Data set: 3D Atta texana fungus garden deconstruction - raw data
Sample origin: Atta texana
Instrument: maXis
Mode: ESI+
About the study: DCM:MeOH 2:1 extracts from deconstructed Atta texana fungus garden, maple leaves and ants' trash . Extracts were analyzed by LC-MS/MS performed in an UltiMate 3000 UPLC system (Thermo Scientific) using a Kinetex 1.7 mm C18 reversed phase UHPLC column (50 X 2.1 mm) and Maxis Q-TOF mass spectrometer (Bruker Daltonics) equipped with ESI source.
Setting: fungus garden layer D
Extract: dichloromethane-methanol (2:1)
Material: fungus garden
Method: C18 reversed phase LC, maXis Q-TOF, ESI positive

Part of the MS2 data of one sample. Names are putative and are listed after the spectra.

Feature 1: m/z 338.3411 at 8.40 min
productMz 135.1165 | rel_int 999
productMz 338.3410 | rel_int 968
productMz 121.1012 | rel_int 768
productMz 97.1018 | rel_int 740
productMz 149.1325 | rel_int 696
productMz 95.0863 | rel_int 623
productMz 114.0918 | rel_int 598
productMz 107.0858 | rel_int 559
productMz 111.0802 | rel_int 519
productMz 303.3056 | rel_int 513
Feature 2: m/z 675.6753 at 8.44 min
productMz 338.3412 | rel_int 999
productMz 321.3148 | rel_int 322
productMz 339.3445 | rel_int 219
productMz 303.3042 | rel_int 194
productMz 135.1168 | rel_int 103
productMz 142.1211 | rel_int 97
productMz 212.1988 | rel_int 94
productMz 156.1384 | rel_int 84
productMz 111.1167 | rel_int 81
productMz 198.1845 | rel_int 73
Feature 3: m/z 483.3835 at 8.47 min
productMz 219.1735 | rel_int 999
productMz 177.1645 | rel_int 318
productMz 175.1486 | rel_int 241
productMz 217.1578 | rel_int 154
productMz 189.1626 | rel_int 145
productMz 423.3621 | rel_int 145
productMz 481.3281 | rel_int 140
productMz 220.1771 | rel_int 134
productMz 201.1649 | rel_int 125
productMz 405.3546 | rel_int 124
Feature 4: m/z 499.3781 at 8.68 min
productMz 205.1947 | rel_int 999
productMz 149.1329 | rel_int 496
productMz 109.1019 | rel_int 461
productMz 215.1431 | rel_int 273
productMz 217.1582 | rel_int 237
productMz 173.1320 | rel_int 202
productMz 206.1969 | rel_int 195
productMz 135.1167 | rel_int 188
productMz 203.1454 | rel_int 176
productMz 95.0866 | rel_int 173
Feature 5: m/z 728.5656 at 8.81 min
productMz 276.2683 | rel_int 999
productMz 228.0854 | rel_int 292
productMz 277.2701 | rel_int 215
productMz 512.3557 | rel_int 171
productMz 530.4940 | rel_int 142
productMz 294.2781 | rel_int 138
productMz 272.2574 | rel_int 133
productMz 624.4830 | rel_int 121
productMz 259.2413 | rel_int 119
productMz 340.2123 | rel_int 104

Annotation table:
1 (338.3411): [M+H]+ of FA 22:1 amide, C22H43NO; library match, given at the level the spectrum supports.
Fragment ions: 95.0863 C7H11+; 97.1018 C7H13+; 107.0858 C8H11+; 114.0918 C6H12NO+; 121.1012 C9H13+; 135.1165 C10H15+; 149.1325 C11H17+; 303.3056 C22H39+ (loss of H2O + NH3); 338.3410 C22H44NO+ precursor
2 (675.6753): The ion is C44H87N2O2+. Likely class: Fatty Acyls.
Fragment ions: 111.1167 C8H15+; 135.1168 C10H15+; 156.1384 C9H18NO+; 198.1845 C12H24NO+; 303.3042 C22H39+; 321.3148 C22H41O+; 338.3412 C22H44NO+
3 (483.3835): Likely formula C32H50O3 ([M+H]+, ion C32H51O3+). Likely class: Prenol lipids.
Fragment ions: 175.1486 C13H19+; 177.1645 C13H21+; 217.1578 C15H21O+; 219.1735 C15H23O+; 423.3621 C30H47O+ (loss of C2H4O2)
4 (499.3781): The ion is C32H51O4+.
Fragment ions: 109.1019 C8H13+; 135.1167 C10H15+; 149.1329 C11H17+; 173.1320 C13H17+; 205.1947 C15H25+; 215.1431 C15H19O+; 217.1582 C15H21O+
5 (728.5656): [M+H]+ of HexCer 35:2;O3, C41H77NO9.
Fragment ions: 228.0854 C10H14NO5+; 259.2413 C19H31+; 272.2574 C16H34NO2+; 276.2683 C19H34N+; 294.2781 C19H36NO+; 340.2123 C18H30NO5+; 512.3557 C28H50NO7+; 530.4940 C35H64NO2+; 624.4830 C36H66NO7+
